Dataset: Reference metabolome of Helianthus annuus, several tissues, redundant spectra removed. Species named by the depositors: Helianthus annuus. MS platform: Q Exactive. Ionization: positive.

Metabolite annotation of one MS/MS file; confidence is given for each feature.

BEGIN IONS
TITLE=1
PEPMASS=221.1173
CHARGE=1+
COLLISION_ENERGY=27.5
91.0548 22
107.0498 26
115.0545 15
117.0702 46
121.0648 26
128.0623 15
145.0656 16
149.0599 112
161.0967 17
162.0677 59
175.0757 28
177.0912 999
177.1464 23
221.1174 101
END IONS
The ion is C13H17O3+. Estimated probability 1.00.
Peak formulas, by exact mass: m/z 117.0702 C9H9+ | m/z 149.0599 C9H9O2+ loss of C4H8O | m/z 177.0912 C11H13O2+ loss of C2H4O | m/z 221.1174 C13H17O3+ precursor

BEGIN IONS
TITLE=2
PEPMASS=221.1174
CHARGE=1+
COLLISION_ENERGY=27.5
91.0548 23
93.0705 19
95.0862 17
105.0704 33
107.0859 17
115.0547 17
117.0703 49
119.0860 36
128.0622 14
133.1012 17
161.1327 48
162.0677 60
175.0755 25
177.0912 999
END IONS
The ion is C13H17O3+. Estimated probability 1.00.
Peak formulas, by exact mass: m/z 117.0703 C9H9+ | m/z 177.0912 C11H13O2+ loss of C2H4O
Structure candidates, most likely first: COc1cc(CCC=O)cc2c1OC(C)C2 as [M+H]+, p=0.17 | 2-methoxy-6-(oxiran-2-ylmethyl)-4-prop-2-enylphenol, C=CCc1cc(CC2CO2)c(O)c(OC)c1 as [M+H]+, p=0.06 | 3-(2-hydroxy-3-methoxy-5-prop-2-enylphenyl)propane-1,2-diol, C=CCc1cc(CC(O)CO)c(O)c(OC)c1 as [M+H-H2O]+, p=0.05 | other, p=0.72

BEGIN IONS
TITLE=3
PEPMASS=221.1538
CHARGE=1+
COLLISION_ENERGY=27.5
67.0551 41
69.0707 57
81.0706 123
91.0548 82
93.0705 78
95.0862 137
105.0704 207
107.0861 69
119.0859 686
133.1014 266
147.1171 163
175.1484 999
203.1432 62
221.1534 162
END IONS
The ion is C14H21O2+. Estimated probability 1.00.
Peak formulas, by exact mass: m/z 67.0551 C5H7+ | m/z 69.0707 C5H9+ | m/z 81.0706 C6H9+ | m/z 91.0548 C7H7+ | m/z 93.0705 C7H9+ | m/z 95.0862 C7H11+ | m/z 105.0704 C8H9+ | m/z 107.0861 C8H11+ | m/z 119.0859 C9H11+ | m/z 133.1014 C10H13+ loss of C4H8O2 | m/z 147.1171 C11H15+ loss of C3H6O2 | m/z 175.1484 C13H19+ loss of CH2O2 | m/z 203.1432 C14H19O+ loss of H2O | m/z 221.1534 C14H21O2+ precursor
Structure candidates, most likely first: 1-oxacyclopentadeca-7,10,13-trien-2-one, O=C1CCCCC=CCC=CCC=CCO1 as [M+H]+, p=0.06 | 1a,1b-dihomo-jasmonic acid, CCC=CCC1C(=O)CCC1CCCC(=O)O as [M+H-H2O]+, p=0.06 | C=C1CCC=C(C)CCC2CC(=O)OCC12 as [M+H]+, p=0.03 | other, p=0.85

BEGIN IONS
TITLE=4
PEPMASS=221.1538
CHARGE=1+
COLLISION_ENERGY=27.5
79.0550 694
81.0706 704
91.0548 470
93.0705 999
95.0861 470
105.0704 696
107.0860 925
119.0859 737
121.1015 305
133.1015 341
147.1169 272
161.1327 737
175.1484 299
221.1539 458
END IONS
The ion is C14H21O2+. Estimated probability 1.00.
Peak formulas, by exact mass: m/z 79.0550 C6H7+ | m/z 81.0706 C6H9+ | m/z 91.0548 C7H7+ | m/z 93.0705 C7H9+ | m/z 95.0861 C7H11+ | m/z 105.0704 C8H9+ | m/z 107.0860 C8H11+ | m/z 119.0859 C9H11+ | m/z 121.1015 C9H13+ | m/z 133.1015 C10H13+ loss of C4H8O2 | m/z 147.1169 C11H15+ loss of C3H6O2 | m/z 161.1327 C12H17+ loss of C2H4O2 | m/z 175.1484 C13H19+ loss of CH2O2 | m/z 221.1539 C14H21O2+ precursor

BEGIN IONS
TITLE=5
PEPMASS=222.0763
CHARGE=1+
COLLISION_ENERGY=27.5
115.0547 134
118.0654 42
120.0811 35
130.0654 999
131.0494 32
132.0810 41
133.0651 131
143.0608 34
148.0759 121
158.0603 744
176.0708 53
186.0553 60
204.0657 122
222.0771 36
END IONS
Likely formula C11H11NO4 ([M+H]+, ion C11H12NO4+). Estimated probability 0.95.
Peak formulas, by exact mass: m/z 115.0547 C9H7+ | m/z 118.0654 C8H8N+ | m/z 130.0654 C9H8N+ loss of C2H4O4 | m/z 132.0810 C9H10N+ loss of C2H2O4 | m/z 133.0651 C9H9O+ loss of C2H3NO3 | m/z 148.0759 C9H10NO+ loss of C2H2O3 | m/z 158.0603 C10H8NO+ loss of CH2O2 + H2O | m/z 176.0708 C10H10NO2+ loss of CH2O2 | m/z 186.0553 C11H8NO2+ loss of 2 H2O | m/z 204.0657 C11H10NO3+ loss of H2O | m/z 222.0771 C11H12NO4+ precursor

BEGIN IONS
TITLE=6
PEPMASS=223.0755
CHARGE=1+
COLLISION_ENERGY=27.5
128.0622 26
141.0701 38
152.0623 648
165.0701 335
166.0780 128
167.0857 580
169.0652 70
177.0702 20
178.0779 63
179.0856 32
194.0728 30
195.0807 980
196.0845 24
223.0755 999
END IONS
The ion is C15H11O2+. Estimated probability 1.00.
Peak formulas, by exact mass: m/z 152.0623 C12H8+• | m/z 165.0701 C13H9+ loss of C2H2O2 | m/z 166.0780 C13H10+• | m/z 167.0857 C13H11+ loss of C2O2 | m/z 169.0652 C12H9O+ loss of C3H2O | m/z 195.0807 C14H11O+ loss of CO | m/z 223.0755 C15H11O2+ precursor
Structure candidates for C15H10O2 [M+H]+, most likely first: benzalcoumaranone, O=C1Oc2ccccc2C1=Cc1ccccc1, p=0.25 | 3-(phenylmethylene)-1-isobenzofuranone, O=C1OC(=Cc2ccccc2)c2ccccc21, p=0.07 | 3-Phenylcoumarin, O=c1oc2ccccc2cc1-c1ccccc1, p=0.06 | 4-phenylisochromen-1-one, O=c1occ(-c2ccccc2)c2ccccc12, p=0.03 | other, p=0.59

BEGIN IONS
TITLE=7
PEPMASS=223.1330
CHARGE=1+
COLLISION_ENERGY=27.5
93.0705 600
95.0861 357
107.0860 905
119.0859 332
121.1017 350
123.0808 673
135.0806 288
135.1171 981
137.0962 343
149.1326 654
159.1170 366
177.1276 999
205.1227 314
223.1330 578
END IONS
Likely formula C13H18O3 ([M+H]+, ion C13H19O3+). Estimated probability 0.71.
Peak formulas, by exact mass: m/z 93.0705 C7H9+ | m/z 95.0861 C7H11+ | m/z 107.0860 C8H11+ | m/z 119.0859 C9H11+ | m/z 121.1017 C9H13+ | m/z 123.0808 C8H11O+ | m/z 135.0806 C9H11O+ loss of C4H8O2 | m/z 135.1171 C10H15+ loss of C3H4O3 | m/z 137.0962 C9H13O+ loss of C4H6O2 | m/z 149.1326 C11H17+ loss of C2H2O3 | m/z 159.1170 C12H15+ loss of CH2O2 + H2O | m/z 177.1276 C12H17O+ loss of CH2O2 | m/z 205.1227 C13H17O2+ loss of H2O | m/z 223.1330 C13H19O3+ precursor

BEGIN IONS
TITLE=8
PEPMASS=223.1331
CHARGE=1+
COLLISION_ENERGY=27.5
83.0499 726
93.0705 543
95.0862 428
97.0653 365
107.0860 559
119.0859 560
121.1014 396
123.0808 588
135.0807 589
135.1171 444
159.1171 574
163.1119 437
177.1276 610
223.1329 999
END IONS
Likely formula C13H18O3 ([M+H]+, ion C13H19O3+). Estimated probability 0.81.
Peak formulas, by exact mass: m/z 83.0499 C5H7O+ | m/z 93.0705 C7H9+ | m/z 95.0862 C7H11+ | m/z 97.0653 C6H9O+ | m/z 107.0860 C8H11+ | m/z 119.0859 C9H11+ | m/z 121.1014 C9H13+ | m/z 123.0808 C8H11O+ | m/z 135.0807 C9H11O+ loss of C4H8O2 | m/z 135.1171 C10H15+ loss of C3H4O3 | m/z 159.1171 C12H15+ loss of CH2O2 + H2O | m/z 163.1119 C11H15O+ loss of C2H4O2 | m/z 177.1276 C12H17O+ loss of CH2O2 | m/z 223.1329 C13H19O3+ precursor

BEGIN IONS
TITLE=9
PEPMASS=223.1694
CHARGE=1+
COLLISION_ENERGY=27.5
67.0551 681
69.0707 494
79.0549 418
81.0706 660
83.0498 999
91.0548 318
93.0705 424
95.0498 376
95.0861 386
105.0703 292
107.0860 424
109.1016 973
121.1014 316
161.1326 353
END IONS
The ion is C14H23O2+. Estimated probability 0.99.
Peak formulas, by exact mass: m/z 67.0551 C5H7+ | m/z 69.0707 C5H9+ | m/z 79.0549 C6H7+ | m/z 81.0706 C6H9+ | m/z 83.0498 C5H7O+ | m/z 91.0548 C7H7+ | m/z 93.0705 C7H9+ | m/z 95.0498 C6H7O+ | m/z 95.0861 C7H11+ | m/z 105.0703 C8H9+ | m/z 107.0860 C8H11+ | m/z 109.1016 C8H13+ | m/z 121.1014 C9H13+ | m/z 161.1326 C12H17+ loss of C2H6O2

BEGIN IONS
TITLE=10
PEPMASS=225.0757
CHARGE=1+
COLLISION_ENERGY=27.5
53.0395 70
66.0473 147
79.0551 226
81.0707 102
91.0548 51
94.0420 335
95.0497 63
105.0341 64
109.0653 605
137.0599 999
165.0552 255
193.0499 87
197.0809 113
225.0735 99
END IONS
Likely formula C11H12O5 ([M+H]+, ion C11H13O5+). Estimated probability 0.94.
Peak formulas, by exact mass: m/z 53.0395 C4H5+ | m/z 79.0551 C6H7+ | m/z 81.0707 C6H9+ | m/z 91.0548 C7H7+ | m/z 94.0420 C6H6O+• | m/z 95.0497 C6H7O+ | m/z 105.0341 C7H5O+ | m/z 109.0653 C7H9O+ | m/z 137.0599 C8H9O2+ loss of C3H4O3 | m/z 165.0552 C9H9O3+ loss of C2H4O2 | m/z 193.0499 C10H9O4+ loss of CH4O | m/z 197.0809 C10H13O4+ loss of CO

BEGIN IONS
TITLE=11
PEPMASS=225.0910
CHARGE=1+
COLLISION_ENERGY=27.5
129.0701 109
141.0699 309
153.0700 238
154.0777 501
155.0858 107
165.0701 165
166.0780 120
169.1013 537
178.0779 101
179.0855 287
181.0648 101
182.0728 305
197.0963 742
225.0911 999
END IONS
The ion is C15H13O2+. Estimated probability 1.00.
Peak formulas, by exact mass: m/z 129.0701 C10H9+ loss of C5H4O2 | m/z 141.0699 C11H9+ loss of C4H4O2 | m/z 153.0700 C12H9+ loss of C3H4O2 | m/z 154.0777 C12H10+• | m/z 155.0858 C12H11+ loss of C3H2O2 | m/z 165.0701 C13H9+ loss of C2H4O2 | m/z 166.0780 C13H10+• | m/z 169.1013 C13H13+ loss of C2O2 | m/z 178.0779 C14H10+• | m/z 179.0855 C14H11+ loss of CH2O2 | m/z 181.0648 C13H9O+ loss of C2H4O | m/z 182.0728 C13H10O+• | m/z 197.0963 C14H13O+ loss of CO | m/z 225.0911 C15H13O2+ precursor

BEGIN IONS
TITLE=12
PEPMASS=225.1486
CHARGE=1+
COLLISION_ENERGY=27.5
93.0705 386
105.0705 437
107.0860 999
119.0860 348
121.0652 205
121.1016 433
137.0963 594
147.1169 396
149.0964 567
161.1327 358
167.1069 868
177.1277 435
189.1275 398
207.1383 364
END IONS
The ion is C13H21O3+. Estimated probability 1.00.
Peak formulas, by exact mass: m/z 93.0705 C7H9+ | m/z 105.0705 C8H9+ | m/z 107.0860 C8H11+ | m/z 119.0860 C9H11+ | m/z 121.0652 C8H9O+ | m/z 121.1016 C9H13+ | m/z 137.0963 C9H13O+ loss of C4H8O2 | m/z 147.1169 C11H15+ loss of C2H6O3 | m/z 149.0964 C10H13O+ loss of C3H8O2 | m/z 161.1327 C12H17+ loss of CH2O2 + H2O | m/z 167.1069 C10H15O2+ loss of C3H6O | m/z 177.1277 C12H17O+ loss of CH4O2 | m/z 189.1275 C13H17O+ loss of 2 H2O | m/z 207.1383 C13H19O2+ loss of H2O

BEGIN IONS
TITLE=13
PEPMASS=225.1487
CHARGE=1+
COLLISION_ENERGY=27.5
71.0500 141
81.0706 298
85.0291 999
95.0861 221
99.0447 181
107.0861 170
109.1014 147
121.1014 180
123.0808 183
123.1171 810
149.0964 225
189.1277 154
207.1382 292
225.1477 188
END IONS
The ion is C13H21O3+. Estimated probability 1.00.
Peak formulas, by exact mass: m/z 71.0500 C4H7O+ | m/z 81.0706 C6H9+ | m/z 85.0291 C4H5O2+ | m/z 95.0861 C7H11+ | m/z 99.0447 C5H7O2+ | m/z 107.0861 C8H11+ | m/z 109.1014 C8H13+ | m/z 121.1014 C9H13+ | m/z 123.0808 C8H11O+ | m/z 123.1171 C9H15+ | m/z 149.0964 C10H13O+ loss of C3H8O2 | m/z 189.1277 C13H17O+ loss of 2 H2O | m/z 207.1382 C13H19O2+ loss of H2O | m/z 225.1477 C13H21O3+ precursor

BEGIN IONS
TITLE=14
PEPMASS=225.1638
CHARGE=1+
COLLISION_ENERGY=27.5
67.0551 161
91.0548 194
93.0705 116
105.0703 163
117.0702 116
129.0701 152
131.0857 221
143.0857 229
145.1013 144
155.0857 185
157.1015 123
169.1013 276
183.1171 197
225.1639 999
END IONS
The ion is C17H21+. Estimated probability 1.00.
Peak formulas, by exact mass: m/z 67.0551 C5H7+ | m/z 91.0548 C7H7+ | m/z 93.0705 C7H9+ | m/z 105.0703 C8H9+ | m/z 117.0702 C9H9+ | m/z 129.0701 C10H9+ loss of C7H12 | m/z 131.0857 C10H11+ loss of C7H10 | m/z 143.0857 C11H11+ loss of C6H10 | m/z 145.1013 C11H13+ loss of C6H8 | m/z 155.0857 C12H11+ loss of C5H10 | m/z 157.1015 C12H13+ loss of C5H8 | m/z 169.1013 C13H13+ loss of C4H8 | m/z 183.1171 C14H15+ loss of C3H6 | m/z 225.1639 C17H21+ precursor

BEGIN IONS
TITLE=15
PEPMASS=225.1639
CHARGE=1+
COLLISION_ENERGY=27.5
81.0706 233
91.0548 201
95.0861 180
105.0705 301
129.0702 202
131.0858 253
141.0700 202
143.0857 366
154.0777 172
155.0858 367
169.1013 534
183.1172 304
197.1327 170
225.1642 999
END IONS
The ion is C17H21+. Estimated probability 1.00.
Peak formulas, by exact mass: m/z 81.0706 C6H9+ | m/z 91.0548 C7H7+ | m/z 95.0861 C7H11+ | m/z 105.0705 C8H9+ | m/z 129.0702 C10H9+ loss of C7H12 | m/z 131.0858 C10H11+ loss of C7H10 | m/z 141.0700 C11H9+ loss of C6H12 | m/z 143.0857 C11H11+ loss of C6H10 | m/z 154.0777 C12H10+• | m/z 155.0858 C12H11+ loss of C5H10 | m/z 169.1013 C13H13+ loss of C4H8 | m/z 183.1172 C14H15+ loss of C3H6 | m/z 197.1327 C15H17+ loss of C2H4 | m/z 225.1642 C17H21+ precursor

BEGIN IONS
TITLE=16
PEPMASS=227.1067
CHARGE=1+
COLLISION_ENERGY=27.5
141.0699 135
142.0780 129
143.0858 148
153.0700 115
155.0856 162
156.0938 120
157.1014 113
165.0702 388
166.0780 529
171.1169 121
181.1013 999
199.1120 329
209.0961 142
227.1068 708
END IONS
The ion is C15H15O2+. Estimated probability 1.00.
Peak formulas, by exact mass: m/z 141.0699 C11H9+ loss of C4H6O2 | m/z 142.0780 C11H10+• | m/z 143.0858 C11H11+ loss of C4H4O2 | m/z 153.0700 C12H9+ loss of C3H6O2 | m/z 155.0856 C12H11+ loss of C3H4O2 | m/z 156.0938 C12H12+• | m/z 157.1014 C12H13+ loss of C3H2O2 | m/z 165.0702 C13H9+ loss of C2H6O2 | m/z 166.0780 C13H10+• | m/z 171.1169 C13H15+ loss of C2O2 | m/z 181.1013 C14H13+ loss of CH2O2 | m/z 199.1120 C14H15O+ loss of CO | m/z 209.0961 C15H13O+ loss of H2O | m/z 227.1068 C15H15O2+ precursor

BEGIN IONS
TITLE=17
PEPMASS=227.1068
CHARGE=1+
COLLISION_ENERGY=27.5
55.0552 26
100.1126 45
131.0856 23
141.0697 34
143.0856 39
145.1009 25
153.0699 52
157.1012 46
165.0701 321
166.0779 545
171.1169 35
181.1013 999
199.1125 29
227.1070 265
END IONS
The ion is C15H15O2+. Estimated probability 1.00.
Peak formulas, by exact mass: m/z 153.0699 C12H9+ loss of C3H6O2 | m/z 157.1012 C12H13+ loss of C3H2O2 | m/z 165.0701 C13H9+ loss of C2H6O2 | m/z 166.0779 C13H10+• | m/z 181.1013 C14H13+ loss of CH2O2 | m/z 227.1070 C15H15O2+ precursor

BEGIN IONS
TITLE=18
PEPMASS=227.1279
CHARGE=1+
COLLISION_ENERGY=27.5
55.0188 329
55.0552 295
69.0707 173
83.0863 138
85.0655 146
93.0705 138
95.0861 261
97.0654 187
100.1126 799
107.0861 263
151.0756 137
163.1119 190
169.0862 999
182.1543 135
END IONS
Likely formula C12H18O4 ([M+H]+, ion C12H19O4+). Estimated probability 0.90.
Peak formulas, by exact mass: m/z 55.0188 C3H3O+ | m/z 55.0552 C4H7+ | m/z 69.0707 C5H9+ | m/z 83.0863 C6H11+ | m/z 85.0655 C5H9O+ | m/z 93.0705 C7H9+ | m/z 95.0861 C7H11+ | m/z 97.0654 C6H9O+ | m/z 107.0861 C8H11+ | m/z 151.0756 C9H11O2+ loss of C3H8O2 | m/z 163.1119 C11H15O+ loss of CH2O2 + H2O | m/z 169.0862 C9H13O3+ loss of C3H6O
Structure candidates for C12H18O4 [M+H]+, most likely first: bis(prop-2-enyl) hexanedioate, C=CCOC(=O)CCCCC(=O)OCC=C, p=0.37 | bis(prop-2-enyl) 2-methylpentanedioate, C=CCOC(=O)CCC(C)C(=O)OCC=C, p=0.07 | bis(prop-2-enyl) 2-propylpropanedioate, C=CCOC(=O)C(CCC)C(=O)OCC=C, p=0.05 | other, p=0.51

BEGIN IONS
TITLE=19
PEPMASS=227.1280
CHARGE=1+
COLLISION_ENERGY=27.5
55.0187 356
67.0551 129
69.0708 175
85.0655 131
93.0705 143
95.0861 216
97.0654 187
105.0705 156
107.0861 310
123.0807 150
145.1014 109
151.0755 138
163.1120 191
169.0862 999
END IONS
Likely formula C12H18O4 ([M+H]+, ion C12H19O4+). Estimated probability 0.91.
Peak formulas, by exact mass: m/z 55.0187 C3H3O+ | m/z 67.0551 C5H7+ | m/z 69.0708 C5H9+ | m/z 85.0655 C5H9O+ | m/z 93.0705 C7H9+ | m/z 95.0861 C7H11+ | m/z 97.0654 C6H9O+ | m/z 105.0705 C8H9+ | m/z 107.0861 C8H11+ | m/z 123.0807 C8H11O+ | m/z 145.1014 C11H13+ loss of CH6O4 | m/z 151.0755 C9H11O2+ loss of C3H8O2 | m/z 163.1120 C11H15O+ loss of CH2O2 + H2O | m/z 169.0862 C9H13O3+ loss of C3H6O

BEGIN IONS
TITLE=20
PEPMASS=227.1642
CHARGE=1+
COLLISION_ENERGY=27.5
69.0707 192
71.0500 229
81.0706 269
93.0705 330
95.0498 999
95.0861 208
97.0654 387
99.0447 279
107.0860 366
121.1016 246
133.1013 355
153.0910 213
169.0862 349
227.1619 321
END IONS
Likely formula C13H22O3 ([M+H]+, ion C13H23O3+). Estimated probability 0.92.
Peak formulas, by exact mass: m/z 69.0707 C5H9+ | m/z 71.0500 C4H7O+ | m/z 81.0706 C6H9+ | m/z 93.0705 C7H9+ | m/z 95.0498 C6H7O+ | m/z 95.0861 C7H11+ | m/z 97.0654 C6H9O+ | m/z 99.0447 C5H7O2+ | m/z 107.0860 C8H11+ | m/z 121.1016 C9H13+ | m/z 133.1013 C10H13+ loss of C3H10O3 | m/z 153.0910 C9H13O2+ loss of C4H10O | m/z 169.0862 C9H13O3+ loss of C4H10

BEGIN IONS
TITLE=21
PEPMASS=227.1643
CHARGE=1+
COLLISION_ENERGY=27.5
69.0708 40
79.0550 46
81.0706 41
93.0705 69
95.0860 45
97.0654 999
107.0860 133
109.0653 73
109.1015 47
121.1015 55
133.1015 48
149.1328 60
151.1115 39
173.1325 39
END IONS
Level 3: related to the [M+H]+ ion of Testololactone, CC12CCC3C(CC=C4CC(=O)CCC43C)C1CCC(=O)O2, with -C6H4 (-76.0313 Da). 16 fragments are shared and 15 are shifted. Formula C13H22O3, [M+H]+. The link is tentative.
Peak formulas, by exact mass: m/z 69.0708 C5H9+ | m/z 79.0550 C6H7+ | m/z 81.0706 C6H9+ | m/z 93.0705 C7H9+ | m/z 95.0860 C7H11+ | m/z 97.0654 C6H9O+ | m/z 107.0860 C8H11+ | m/z 109.0653 C7H9O+ | m/z 109.1015 C8H13+ | m/z 121.1015 C9H13+ | m/z 133.1015 C10H13+ loss of C3H10O3 | m/z 149.1328 C11H17+ loss of C2H6O3 | m/z 151.1115 C10H15O+ loss of C3H8O2 | m/z 173.1325 C13H17+ loss of 3 H2O

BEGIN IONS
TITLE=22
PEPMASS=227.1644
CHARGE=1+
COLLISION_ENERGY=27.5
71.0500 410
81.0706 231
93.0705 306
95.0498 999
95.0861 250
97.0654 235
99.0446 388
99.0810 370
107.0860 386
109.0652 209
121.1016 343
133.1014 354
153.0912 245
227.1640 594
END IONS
Likely formula C13H22O3 ([M+H]+, ion C13H23O3+). Estimated probability 0.93.
Peak formulas, by exact mass: m/z 71.0500 C4H7O+ | m/z 81.0706 C6H9+ | m/z 93.0705 C7H9+ | m/z 95.0498 C6H7O+ | m/z 95.0861 C7H11+ | m/z 97.0654 C6H9O+ | m/z 99.0446 C5H7O2+ | m/z 99.0810 C6H11O+ | m/z 107.0860 C8H11+ | m/z 109.0652 C7H9O+ | m/z 121.1016 C9H13+ | m/z 133.1014 C10H13+ loss of C3H10O3 | m/z 153.0912 C9H13O2+ loss of C4H10O | m/z 227.1640 C13H23O3+ precursor

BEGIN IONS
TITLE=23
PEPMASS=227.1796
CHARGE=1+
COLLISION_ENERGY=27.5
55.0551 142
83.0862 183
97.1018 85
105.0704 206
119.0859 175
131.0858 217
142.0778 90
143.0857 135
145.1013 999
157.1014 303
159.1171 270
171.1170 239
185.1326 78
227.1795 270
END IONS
The ion is C17H23+. Estimated probability 1.00.
Peak formulas, by exact mass: m/z 55.0551 C4H7+ | m/z 83.0862 C6H11+ | m/z 97.1018 C7H13+ | m/z 105.0704 C8H9+ | m/z 119.0859 C9H11+ | m/z 131.0858 C10H11+ loss of C7H12 | m/z 143.0857 C11H11+ loss of C6H12 | m/z 145.1013 C11H13+ loss of C6H10 | m/z 157.1014 C12H13+ loss of C5H10 | m/z 159.1171 C12H15+ loss of C5H8 | m/z 171.1170 C13H15+ loss of C4H8 | m/z 185.1326 C14H17+ loss of C3H6 | m/z 227.1795 C17H23+ precursor

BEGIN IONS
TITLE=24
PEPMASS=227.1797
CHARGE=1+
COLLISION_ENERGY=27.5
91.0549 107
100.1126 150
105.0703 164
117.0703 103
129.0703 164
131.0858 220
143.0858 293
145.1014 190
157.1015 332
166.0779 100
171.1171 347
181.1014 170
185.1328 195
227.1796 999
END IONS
The ion is C17H23+. Estimated probability 1.00.
Peak formulas, by exact mass: m/z 91.0549 C7H7+ | m/z 105.0703 C8H9+ | m/z 117.0703 C9H9+ | m/z 129.0703 C10H9+ loss of C7H14 | m/z 131.0858 C10H11+ loss of C7H12 | m/z 143.0858 C11H11+ loss of C6H12 | m/z 145.1014 C11H13+ loss of C6H10 | m/z 157.1015 C12H13+ loss of C5H10 | m/z 171.1171 C13H15+ loss of C4H8 | m/z 185.1328 C14H17+ loss of C3H6 | m/z 227.1796 C17H23+ precursor

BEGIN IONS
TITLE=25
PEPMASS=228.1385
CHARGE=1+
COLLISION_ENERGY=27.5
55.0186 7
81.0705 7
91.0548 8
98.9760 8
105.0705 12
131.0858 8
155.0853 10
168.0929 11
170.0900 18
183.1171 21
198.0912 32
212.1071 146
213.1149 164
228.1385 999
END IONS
The ion is C15H18NO+. Estimated probability 0.98.
Peak formulas, by exact mass: m/z 55.0186 C3H3O+ | m/z 81.0705 C6H9+ | m/z 91.0548 C7H7+ | m/z 105.0705 C8H9+ | m/z 131.0858 C10H11+ loss of C5H7NO | m/z 155.0853 C12H11+ loss of C3H7NO | m/z 183.1171 C14H15+ loss of CH3NO | m/z 198.0912 C13H12NO+ loss of C2H6 | m/z 212.1071 C14H14NO+ loss of CH4 | m/z 213.1149 C14H15NO+• | m/z 228.1385 C15H18NO+ precursor

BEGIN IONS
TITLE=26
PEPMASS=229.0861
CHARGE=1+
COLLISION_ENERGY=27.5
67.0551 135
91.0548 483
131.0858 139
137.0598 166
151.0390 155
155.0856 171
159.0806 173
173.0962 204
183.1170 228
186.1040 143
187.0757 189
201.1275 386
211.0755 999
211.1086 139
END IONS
Likely formula C14H12O3 ([M+H]+, ion C14H13O3+). Estimated probability 0.91.
Peak formulas, by exact mass: m/z 67.0551 C5H7+ | m/z 91.0548 C7H7+ | m/z 131.0858 C10H11+ loss of C4H2O3 | m/z 137.0598 C8H9O2+ loss of C6H4O | m/z 151.0390 C8H7O3+ loss of C6H6 | m/z 155.0856 C12H11+ loss of C2H2O3 | m/z 159.0806 C11H11O+ loss of C3H2O2 | m/z 173.0962 C12H13O+ loss of C2O2 | m/z 187.0757 C12H11O2+ loss of C2H2O | m/z 211.0755 C14H11O2+ loss of H2O

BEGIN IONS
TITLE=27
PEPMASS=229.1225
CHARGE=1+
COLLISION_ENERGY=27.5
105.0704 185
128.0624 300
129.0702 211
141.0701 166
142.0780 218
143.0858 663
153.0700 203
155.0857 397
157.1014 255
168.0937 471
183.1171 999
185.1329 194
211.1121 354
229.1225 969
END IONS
The ion is C15H17O2+. Estimated probability 1.00.
Peak formulas, by exact mass: m/z 105.0704 C8H9+ | m/z 128.0624 C10H8+• | m/z 129.0702 C10H9+ | m/z 141.0701 C11H9+ loss of C4H8O2 | m/z 142.0780 C11H10+• | m/z 143.0858 C11H11+ loss of C4H6O2 | m/z 153.0700 C12H9+ loss of C3H8O2 | m/z 155.0857 C12H11+ loss of C3H6O2 | m/z 157.1014 C12H13+ loss of C3H4O2 | m/z 168.0937 C13H12+• | m/z 183.1171 C14H15+ loss of CH2O2 | m/z 185.1329 C14H17+ loss of CO2 | m/z 211.1121 C15H15O+ loss of H2O | m/z 229.1225 C15H17O2+ precursor

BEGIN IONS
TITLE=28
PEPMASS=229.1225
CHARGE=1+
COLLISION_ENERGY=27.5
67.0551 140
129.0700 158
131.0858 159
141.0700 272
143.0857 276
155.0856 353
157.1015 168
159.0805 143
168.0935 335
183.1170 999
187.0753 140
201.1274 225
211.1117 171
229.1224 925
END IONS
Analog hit: parthenolide | C=C1C(=O)OC2C1CCC(C)=CCCC1(C)OC21 | [M+H-H2O]+ | delta -2.0157 | -H2. 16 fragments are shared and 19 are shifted. Ion formula C15H17O2+. The formula is firmer than the structure.
Peak formulas, by exact mass: m/z 67.0551 C5H7+ | m/z 129.0700 C10H9+ | m/z 131.0858 C10H11+ loss of C5H6O2 | m/z 141.0700 C11H9+ loss of C4H8O2 | m/z 143.0857 C11H11+ loss of C4H6O2 | m/z 155.0856 C12H11+ loss of C3H6O2 | m/z 157.1015 C12H13+ loss of C3H4O2 | m/z 159.0805 C11H11O+ loss of C4H6O | m/z 168.0935 C13H12+• | m/z 183.1170 C14H15+ loss of CH2O2 | m/z 187.0753 C12H11O2+ loss of C3H6 | m/z 201.1274 C14H17O+ loss of CO | m/z 211.1117 C15H15O+ loss of H2O | m/z 229.1224 C15H17O2+ precursor

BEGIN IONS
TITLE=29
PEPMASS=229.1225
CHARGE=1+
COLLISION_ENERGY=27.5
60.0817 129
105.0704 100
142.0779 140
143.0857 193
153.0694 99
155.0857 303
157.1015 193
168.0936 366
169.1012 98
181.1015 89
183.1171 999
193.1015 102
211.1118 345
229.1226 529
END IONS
The ion is C15H17O2+. Estimated probability 1.00.
Peak formulas, by exact mass: m/z 105.0704 C8H9+ | m/z 142.0779 C11H10+• | m/z 143.0857 C11H11+ loss of C4H6O2 | m/z 153.0694 C12H9+ loss of C3H8O2 | m/z 155.0857 C12H11+ loss of C3H6O2 | m/z 157.1015 C12H13+ loss of C3H4O2 | m/z 168.0936 C13H12+• | m/z 169.1012 C13H13+ loss of C2H4O2 | m/z 181.1015 C14H13+ loss of CH4O2 | m/z 183.1171 C14H15+ loss of CH2O2 | m/z 193.1015 C15H13+ loss of 2 H2O | m/z 211.1118 C15H15O+ loss of H2O | m/z 229.1226 C15H17O2+ precursor

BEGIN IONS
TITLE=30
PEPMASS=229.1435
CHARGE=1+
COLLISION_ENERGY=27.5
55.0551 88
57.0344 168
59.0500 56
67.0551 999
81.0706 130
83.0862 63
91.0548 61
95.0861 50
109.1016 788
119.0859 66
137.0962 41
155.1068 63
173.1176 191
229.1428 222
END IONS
Likely formula C12H20O4 ([M+H]+, ion C12H21O4+). Estimated probability 0.95.
Peak formulas, by exact mass: m/z 55.0551 C4H7+ | m/z 57.0344 C3H5O+ | m/z 59.0500 C3H7O+ | m/z 67.0551 C5H7+ | m/z 81.0706 C6H9+ | m/z 83.0862 C6H11+ | m/z 91.0548 C7H7+ | m/z 95.0861 C7H11+ | m/z 109.1016 C8H13+ | m/z 119.0859 C9H11+ | m/z 137.0962 C9H13O+ loss of C3H8O3 | m/z 155.1068 C9H15O2+ loss of C3H6O2 | m/z 173.1176 C9H17O3+ loss of C3H4O | m/z 229.1428 C12H21O4+ precursor

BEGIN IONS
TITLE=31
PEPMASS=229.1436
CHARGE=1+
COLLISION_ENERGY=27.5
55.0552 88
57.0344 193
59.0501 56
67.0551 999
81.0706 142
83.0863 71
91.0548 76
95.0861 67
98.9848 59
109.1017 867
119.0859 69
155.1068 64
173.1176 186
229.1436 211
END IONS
Likely formula C12H20O4 ([M+H]+, ion C12H21O4+). Estimated probability 0.94.
Peak formulas, by exact mass: m/z 55.0552 C4H7+ | m/z 57.0344 C3H5O+ | m/z 59.0501 C3H7O+ | m/z 67.0551 C5H7+ | m/z 81.0706 C6H9+ | m/z 83.0863 C6H11+ | m/z 91.0548 C7H7+ | m/z 95.0861 C7H11+ | m/z 109.1017 C8H13+ | m/z 119.0859 C9H11+ | m/z 155.1068 C9H15O2+ loss of C3H6O2 | m/z 173.1176 C9H17O3+ loss of C3H4O | m/z 229.1436 C12H21O4+ precursor

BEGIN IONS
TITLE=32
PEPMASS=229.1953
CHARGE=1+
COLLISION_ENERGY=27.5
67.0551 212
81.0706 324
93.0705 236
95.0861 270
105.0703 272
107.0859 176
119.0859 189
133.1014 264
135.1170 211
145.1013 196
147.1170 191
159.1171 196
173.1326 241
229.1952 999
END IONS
The ion is C17H25+. Estimated probability 0.99.
Peak formulas, by exact mass: m/z 67.0551 C5H7+ | m/z 81.0706 C6H9+ | m/z 93.0705 C7H9+ | m/z 95.0861 C7H11+ | m/z 105.0703 C8H9+ | m/z 107.0859 C8H11+ | m/z 119.0859 C9H11+ | m/z 133.1014 C10H13+ loss of C7H12 | m/z 135.1170 C10H15+ loss of C7H10 | m/z 145.1013 C11H13+ loss of C6H12 | m/z 147.1170 C11H15+ loss of C6H10 | m/z 159.1171 C12H15+ loss of C5H10 | m/z 173.1326 C13H17+ loss of C4H8 | m/z 229.1952 C17H25+ precursor

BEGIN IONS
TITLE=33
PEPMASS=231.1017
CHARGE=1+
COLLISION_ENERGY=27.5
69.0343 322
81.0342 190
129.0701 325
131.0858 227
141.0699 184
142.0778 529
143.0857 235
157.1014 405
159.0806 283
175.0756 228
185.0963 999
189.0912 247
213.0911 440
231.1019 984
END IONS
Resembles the [M+H-H2O]+ spectrum of Psilostachyin B (C=C1C(=O)OC2C1CCC(C)=C1CCC(=O)OC12C, m/z 245.1172); the precursor differs by -CH2. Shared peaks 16, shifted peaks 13. That gives C14H15O3+. The link is tentative.
Peak formulas, by exact mass: m/z 69.0343 C4H5O+ | m/z 81.0342 C5H5O+ | m/z 129.0701 C10H9+ | m/z 131.0858 C10H11+ | m/z 141.0699 C11H9+ loss of C3H6O3 | m/z 142.0778 C11H10+• | m/z 143.0857 C11H11+ loss of C3H4O3 | m/z 157.1014 C12H13+ loss of C2H2O3 | m/z 159.0806 C11H11O+ loss of C3H4O2 | m/z 175.0756 C11H11O2+ loss of C3H4O | m/z 185.0963 C13H13O+ loss of CH2O2 | m/z 189.0912 C12H13O2+ loss of C2H2O | m/z 213.0911 C14H13O2+ loss of H2O | m/z 231.1019 C14H15O3+ precursor
